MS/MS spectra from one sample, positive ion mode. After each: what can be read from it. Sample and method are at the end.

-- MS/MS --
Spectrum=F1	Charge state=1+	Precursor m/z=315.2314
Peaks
- (55.019 41) "C3H3O+"
- (55.055 44) "C4H7+"
- (67.055 210) "C5H7+"
- (69.071 172) "C5H9+"
- (79.055 147) "C6H7+"
- (81.070 434) "C6H9+"
- (91.055 142) "C7H7+"
- (93.070 434) "C7H9+"
- (95.050 143) "C6H7O+"
- (107.086 146) "C8H11+"
- (109.065 48) "C7H9O+"
- (109.101 120) "C8H13+"
- (123.044 413) "C7H7O2+"
- (135.117 235) "C10H15+"
- (136.120 39)
- (137.060 36) "C8H9O2+"
- (181.122 38) "C11H17O2+"
- (193.122 378) "C12H17O2+"
- (233.153 73)
- (235.168 73)
- (259.169 137)
- (315.231 999) "precursor"
Result: Ion C21H31O2+, likely [M+H]+ of C21H30O2; structure open. tR 268 s.
Possible structures for C21H30O2 [M+H]+ (probability): delta9-Tetrahydrocannabinol, CCCCCc1cc(O)c2c(c1)OC(C)(C)C1CCC(C)=CC21 (0.16); Cannabidiol, C=C(C)C1CCC(C)=CC1c1c(O)cc(CCCCC)cc1O (0.14); C=C(C)C1CC(C)C=CC1c1c(O)cc(CCCCC)cc1O (0.04); C=C(C)C1CCC=C(C)C1c1c(O)cc(CCCCC)cc1O (0.04); not listed (0.62)

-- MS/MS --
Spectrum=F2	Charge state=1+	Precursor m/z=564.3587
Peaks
- (87.045 111) "C4H7O2+"
- (89.060 999) "C4H9O2+ from *CCOCCO"
- (90.063 49)
- (133.086 425) "C6H13O3+ from *CCOCCOCCO"
- (134.089 32)
- (177.112 80) "C8H17O4+ from *CCOCCOCCOCCO"
- (547.332 257) "C24H51O13+ (loss of NH3)"
- (548.335 96)
- (564.359 547) "precursor"
Result: Putatively dodecaethylene glycol (C24H50O13, [M+NH4]+): OCCOCCOCCOCCOCCOCCOCCOCCOCCOCCOCCOCCO. Compound class: Organooxygen compounds. tR 268 s.

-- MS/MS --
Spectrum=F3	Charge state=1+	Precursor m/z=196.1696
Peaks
- (55.019 83) "C3H3O+"
- (55.055 999) "C4H7+"
- (56.058 93)
- (57.071 343) "C4H9+"
- (67.055 237) "C5H7+"
- (68.058 92)
- (69.071 489) "C5H9+"
- (79.055 99) "C6H7+"
- (81.071 311) "C6H9+"
- (82.074 63)
- (83.086 286) "C6H11+"
- (85.048 56)
- (86.060 59) "C4H8NO+"
- (91.055 202) "C7H7+"
- (93.070 87) "C7H9+"
- (94.073 56)
- (95.086 106) "C7H11+"
- (96.089 56)
- (97.101 73) "C7H13+ (loss of C5H9NO)"
- (107.086 83) "C8H11+ (loss of C4H11NO)"
- (125.002 66)
- (141.001 64)
Result: Ion formula C12H22NO+; adduct and structure open. tR 268 s.

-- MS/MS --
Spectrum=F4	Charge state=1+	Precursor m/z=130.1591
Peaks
- (53.003 37)
- (55.055 17)
- (56.058 15)
- (57.071 371) "C4H9+ (loss of C4H11N)"
- (58.066 78) "C3H8N+ (loss of C5H12)"
- (60.045 83)
- (69.070 15)
- (72.081 24) "C4H10N+ (loss of C4H10)"
- (74.097 37) "C4H12N+ (loss of C4H8)"
- (75.056 19)
- (85.102 445) "C6H13+ (loss of C2H7N)"
- (88.076 17)
- (103.087 32)
- (130.159 999) "precursor"
Result: Ion formula C8H20N+; adduct and structure open. Class: Organonitrogen compounds. tR 269 s.

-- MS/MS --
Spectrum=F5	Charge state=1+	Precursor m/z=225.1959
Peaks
- (69.045 99) "C3H5N2+"
- (81.045 94) "C4H5N2+"
- (82.053 96)
- (93.070 32)
- (95.061 535) "C5H7N2+"
- (96.069 120)
- (109.076 74) "C6H9N2+"
- (121.076 74) "C7H9N2+"
- (207.185 999) "C13H23N2+ (loss of H2O)"
- (208.189 134)
- (225.196 906) "precursor"
Result: Ion C13H25N2O+, likely [M+H]+ of C13H24N2O; structure open. tR 271 s.
Possible structures for C13H24N2O [M+H]+ (probability): 1-(1H-imidazol-2-yl)decan-1-ol, CCCCCCCCCC(O)c1ncc[nH]1 (0.31); not listed (0.69)

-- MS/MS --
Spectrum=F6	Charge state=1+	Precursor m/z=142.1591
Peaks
- (55.055 41) "C4H7+ (loss of C5H13N)"
- (58.066 311) "C3H8N+ (loss of C6H12)"
- (142.159 999) "precursor"
Result: Ion formula C9H20N+; adduct and structure open. tR 271 s.

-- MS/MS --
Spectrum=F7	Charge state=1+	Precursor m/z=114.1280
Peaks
- (55.019 6)
- (55.055 164) "C4H7+ (loss of C3H9N)"
- (58.066 26) "C3H8N+ (loss of C4H8)"
- (67.055 7)
- (69.034 6)
- (69.071 146) "C5H9+ (loss of C2H7N)"
- (70.066 10) "C4H8N+ (loss of C3H8)"
- (71.086 7) "C5H11+ (loss of C2H5N)"
- (72.081 6)
- (79.055 53)
- (86.060 6)
- (96.081 34)
- (97.065 10)
- (97.101 36) "C7H13+ (loss of NH3)"
- (114.128 999) "precursor"
Result: Ion C7H16N+, likely [M+H]+ of C7H15N; structure open. tR 272 s.
Possible structures for C7H15N [M+H]+ (probability): Azocane, C1CCCNCCC1 (0.11); 2,6-Dimethylpiperidine, CC1CCCC(C)N1 (0.05); 2-ethylpiperidine, CCC1CCCCN1 (0.05); 2,4-dimethylpiperidine, CC1CCNC(C)C1 (0.04); not listed (0.75)

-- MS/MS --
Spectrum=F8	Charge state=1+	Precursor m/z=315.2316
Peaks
- (53.039 43) "C4H5+"
- (55.019 46) "C3H3O+"
- (55.055 95) "C4H7+"
- (57.071 46) "C4H9+"
- (67.055 187) "C5H7+"
- (69.071 210) "C5H9+"
- (79.055 130) "C6H7+"
- (81.071 409) "C6H9+"
- (91.055 169) "C7H7+"
- (93.070 418) "C7H9+"
- (95.050 135) "C6H7O+"
- (95.086 45) "C7H11+"
- (105.070 44) "C8H9+"
- (107.086 207) "C8H11+"
- (109.102 78) "C8H13+"
- (111.044 43) "C6H7O2+"
- (123.044 396) "C7H7O2+"
- (135.117 336) "C10H15+"
- (193.122 414) "C12H17O2+"
- (233.153 72)
- (259.169 143)
- (315.232 999) "precursor"
Result: Ion C21H31O2+, likely [M+H]+ of C21H30O2; structure open. tR 273 s.
Possible structures for C21H30O2 [M+H]+ (probability): delta9-Tetrahydrocannabinol, CCCCCc1cc(O)c2c(c1)OC(C)(C)C1CCC(C)=CC21 (0.16); Cannabidiol, C=C(C)C1CCC(C)=CC1c1c(O)cc(CCCCC)cc1O (0.14); C=C(C)C1CC(C)C=CC1c1c(O)cc(CCCCC)cc1O (0.04); C=C(C)C1CCC=C(C)C1c1c(O)cc(CCCCC)cc1O (0.04); not listed (0.62)

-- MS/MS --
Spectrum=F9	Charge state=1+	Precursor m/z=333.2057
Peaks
- (67.055 50) "C5H7+"
- (71.050 94) "C4H7O+"
- (79.055 46) "C6H7+"
- (81.071 49) "C6H9+"
- (100.112 50)
- (107.086 131) "C8H11+"
- (109.101 49) "C8H13+"
- (123.044 65) "C7H7O2+"
- (125.096 93) "C8H13O+"
- (150.031 122) "C8H6O3+•"
- (153.091 490) "C9H13O2+"
- (154.094 54)
- (193.123 50) "C12H17O2+"
- (207.101 999) "C12H15O3+"
- (208.105 132)
- (257.154 55) "C17H21O2+ (loss of C3H8O2)"
- (263.164 177) "C16H23O3+ (loss of C4H6O)"
- (275.164 564) "C17H23O3+ (loss of C3H6O)"
- (276.167 141)
- (315.194 60)
- (315.232 69)
- (333.206 725) "precursor"
Result: Ion C20H29O4+, likely [M+H]+ of C20H28O4; structure open. Class: Benzopyrans. tR 276 s.
Possible structures for C20H28O4 [M+H]+ (probability): Cannabichromanon, CCCCCc1cc(O)c2c(c1)OC(C)(C)C(CCC(C)=O)C2=O (0.52); not listed (0.48)

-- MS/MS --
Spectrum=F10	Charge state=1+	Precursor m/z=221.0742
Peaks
- (58.066 22)
- (59.050 23) "C3H7O+"
- (73.066 99) "C4H9O+"
- (87.045 32)
- (91.055 20)
- (97.065 25) "C6H9O+"
- (106.065 25) "C7H8N+"
- (115.076 104)
- (131.060 42) "C8H7N2+ (loss of C3H6OS)"
- (163.032 82) "C8H7N2S+ (loss of C3H6O)"
- (164.040 544) "C8H8N2S+•"
- (165.048 100) "C8H9N2S+ (loss of C3H4O)"
- (221.074 999) "precursor"
Result: Ion C11H13N2OS+, likely [M+H]+ of C11H12N2OS; structure open. tR 276 s.
Possible structures for C11H12N2OS [M+H]+ (probability): 1-(1-methylbenzimidazol-2-yl)sulfanylpropan-2-one, CC(=O)CSc1nc2ccccc2n1C (0.05); 1-[(6-methyl-1H-benzimidazol-2-yl)sulfanyl]propan-2-one, CC(=O)CSc1nc2ccc(C)cc2[nH]1 (0.05); not listed (0.90)

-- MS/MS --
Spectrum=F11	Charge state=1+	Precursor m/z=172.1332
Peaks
- (55.055 269) "C4H7+"
- (57.034 66) "C3H5O+"
- (58.066 173)
- (59.050 83) "C3H7O+"
- (67.055 999) "C5H7+"
- (69.071 80) "C5H9+"
- (71.050 69) "C4H7O+"
- (72.045 102)
- (74.061 374)
- (81.070 126) "C6H9+ (loss of C3H9NO2)"
- (83.086 82) "C6H11+ (loss of C3H7NO2)"
- (86.061 30)
- (95.086 78) "C7H11+ (loss of C2H7NO2)"
- (97.008 53)
- (99.081 94) "C6H11O+ (loss of C3H7NO)"
- (109.101 791) "C8H13+ (loss of CH5NO2)"
- (148.977 51)
- (155.107 30)
Result: Ion formula C9H18NO2+; adduct and structure open. tR 276 s.

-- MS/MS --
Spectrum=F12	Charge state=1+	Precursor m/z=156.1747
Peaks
- (55.055 91) "C4H7+"
- (58.066 328) "C3H8N+ (loss of C7H14)"
- (67.055 39) "C5H7+ (loss of C5H15N)"
- (69.071 102) "C5H9+ (loss of C5H13N)"
- (72.081 40) "C4H10N+ (loss of C6H12)"
- (72.938 23)
- (74.097 17) "C4H12N+ (loss of C6H10)"
- (83.086 27) "C6H11+ (loss of C4H11N)"
- (86.097 10)
- (97.065 23)
- (100.112 32) "C6H14N+ (loss of C4H8)"
- (113.964 16)
- (114.092 31)
- (156.175 999) "precursor"
Result: Ion formula C10H22N+; adduct and structure open. tR 277 s.

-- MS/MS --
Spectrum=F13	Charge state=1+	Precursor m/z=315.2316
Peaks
- (55.055 97) "C4H7+"
- (67.055 161) "C5H7+"
- (69.071 173) "C5H9+"
- (79.055 133) "C6H7+"
- (81.070 316) "C6H9+"
- (91.055 116) "C7H7+"
- (93.070 377) "C7H9+"
- (95.050 98) "C6H7O+"
- (95.086 32) "C7H11+"
- (107.086 164) "C8H11+"
- (109.065 34) "C7H9O+"
- (109.101 112) "C8H13+"
- (123.044 310) "C7H7O2+"
- (123.117 32) "C9H15+"
- (135.117 253) "C10H15+"
- (177.127 32) "C12H17O+"
- (181.122 37) "C11H17O2+"
- (193.122 351) "C12H17O2+"
- (233.153 44)
- (235.170 73) "C15H23O2+ (loss of C6H8)"
- (259.169 102) "C17H23O2+ (loss of C4H8)"
- (315.232 999) "precursor"
Result: Ion C21H31O2+, likely [M+H]+ of C21H30O2; structure open. tR 277 s.
Possible structures for C21H30O2 [M+H]+ (probability): delta9-Tetrahydrocannabinol, CCCCCc1cc(O)c2c(c1)OC(C)(C)C1CCC(C)=CC21 (0.16); Cannabidiol, C=C(C)C1CCC(C)=CC1c1c(O)cc(CCCCC)cc1O (0.14); C=C(C)C1CC(C)C=CC1c1c(O)cc(CCCCC)cc1O (0.04); C=C(C)C1CCC=C(C)C1c1c(O)cc(CCCCC)cc1O (0.04); not listed (0.62)

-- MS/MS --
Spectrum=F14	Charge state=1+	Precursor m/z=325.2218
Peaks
- (53.003 36)
- (55.055 35)
- (57.034 864) "C3H5O+"
- (59.050 999) "C3H7O+"
- (67.055 38)
- (69.071 35)
- (73.029 170) "C3H5O2+"
- (75.045 516) "C3H7O2+"
- (89.060 119) "C4H9O2+"
- (97.065 41) "C6H9O+"
- (99.081 104) "C6H11O+"
- (100.113 158)
- (113.060 91) "C6H9O2+"
- (115.076 248) "C6H11O2+"
- (117.091 153) "C6H13O2+"
- (133.086 496) "C6H13O3+"
- (173.117 162) "C9H17O3+"
- (191.128 123) "C9H19O4+"
- (325.223 135) "precursor"
Result: Ion C15H33O7+, likely [M+H]+ of C15H32O7; structure open. tR 277 s.
Possible structures for C15H32O7 [M+H]+ (probability): CC(O)COCC(COCC(C)OCC(C)O)OCC(C)O (0.12); CC(O)COC(C)COCC(O)COC(C)COC(C)CO (0.05); not listed (0.83)

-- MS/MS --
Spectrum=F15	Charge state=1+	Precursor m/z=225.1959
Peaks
- (55.055 35)
- (69.046 91) "C3H5N2+"
- (81.045 110) "C4H5N2+"
- (82.053 135)
- (95.061 659) "C5H7N2+"
- (96.069 129)
- (109.076 83) "C6H9N2+"
- (121.076 91) "C7H9N2+"
- (123.092 42) "C7H11N2+"
- (207.186 999) "C13H23N2+ (loss of H2O)"
- (208.189 209)
- (225.196 850) "precursor"
Result: Ion C13H25N2O+, likely [M+H]+ of C13H24N2O; structure open. tR 277 s.
Possible structures for C13H24N2O [M+H]+ (probability): 1-(1H-imidazol-2-yl)decan-1-ol, CCCCCCCCCC(O)c1ncc[nH]1 (0.31); not listed (0.69)

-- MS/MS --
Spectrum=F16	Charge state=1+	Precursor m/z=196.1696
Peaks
- (55.019 117) "C3H3O+"
- (55.055 999) "C4H7+"
- (57.071 442) "C4H9+"
- (67.055 336) "C5H7+"
- (69.071 719) "C5H9+"
- (70.074 88)
- (71.086 197) "C5H11+"
- (79.055 96) "C6H7+"
- (81.071 305) "C6H9+"
- (82.074 77)
- (83.086 211) "C6H11+"
- (91.055 336) "C7H7+"
- (93.071 234) "C7H9+"
- (95.086 248) "C7H11+"
- (96.089 110)
- (97.065 81) "C6H9O+ (loss of C6H13N)"
- (105.070 270) "C8H9+ (loss of C4H13NO)"
- (107.086 440) "C8H11+ (loss of C4H11NO)"
- (133.101 286) "C10H13+ (loss of C2H9NO)"
- (135.117 443) "C10H15+ (loss of C2H7NO)"
- (161.096 78)
- (179.107 661)
Result: Ion formula C12H22NO+; adduct and structure open. tR 278 s.

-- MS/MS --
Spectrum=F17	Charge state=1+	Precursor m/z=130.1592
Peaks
- (53.003 65)
- (57.071 350) "C4H9+ (loss of C4H11N)"
- (58.066 82) "C3H8N+ (loss of C5H12)"
- (58.074 13)
- (69.070 20) "C5H9+ (loss of C3H11N)"
- (72.081 69) "C4H10N+ (loss of C4H10)"
- (73.065 54)
- (74.097 71) "C4H12N+ (loss of C4H8)"
- (75.056 18)
- (85.102 417) "C6H13+ (loss of C2H7N)"
- (103.087 76)
- (130.159 999) "precursor"
Result: Ion formula C8H20N+; adduct and structure open. Class: Organonitrogen compounds. tR 279 s.

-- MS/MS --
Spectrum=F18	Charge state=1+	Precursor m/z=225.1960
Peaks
- (69.046 106) "C3H5N2+"
- (81.045 84) "C4H5N2+"
- (82.053 100)
- (93.070 30)
- (95.061 606) "C5H7N2+"
- (96.069 123)
- (109.076 75) "C6H9N2+"
- (121.076 95) "C7H9N2+"
- (207.185 999) "C13H23N2+ (loss of H2O)"
- (208.189 149)
- (225.196 956) "precursor"
Result: Ion C13H25N2O+, likely [M+H]+ of C13H24N2O; structure open. tR 280 s.
Possible structures for C13H24N2O [M+H]+ (probability): 1-(1H-imidazol-2-yl)decan-1-ol, CCCCCCCCCC(O)c1ncc[nH]1 (0.31); not listed (0.69)

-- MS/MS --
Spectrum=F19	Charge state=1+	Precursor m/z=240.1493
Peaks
- (55.055 48) "C4H7+"
- (56.050 9) "C3H6N+"
- (70.066 19) "C4H8N+"
- (72.081 54) "C4H10N+"
- (84.081 46) "C5H10N+"
- (91.054 8) "C7H7+"
- (121.838 9)
- (130.065 111) "C9H8N+"
- (131.068 8)
- (136.153 8)
- (144.081 90) "C10H10N+ (loss of C5H8N2)"
- (169.076 63) "C11H9N2+ (loss of C4H9N)"
- (224.822 9)
- (240.149 999) "precursor"
Result: Ion formula C15H18N3+; adduct and structure open. tR 280 s.

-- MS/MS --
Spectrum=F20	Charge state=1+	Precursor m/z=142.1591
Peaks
- (55.055 49) "C4H7+ (loss of C5H13N)"
- (58.066 291) "C3H8N+ (loss of C6H12)"
- (142.159 999) "precursor"
Result: Ion formula C9H20N+; adduct and structure open. tR 281 s.

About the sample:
Organism listed for the study: Water
Preparation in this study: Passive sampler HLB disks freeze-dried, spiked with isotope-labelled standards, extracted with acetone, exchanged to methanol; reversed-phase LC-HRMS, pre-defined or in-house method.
Material: river water passive sampler extract
Method: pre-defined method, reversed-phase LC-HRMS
Keywords: Network
Accession: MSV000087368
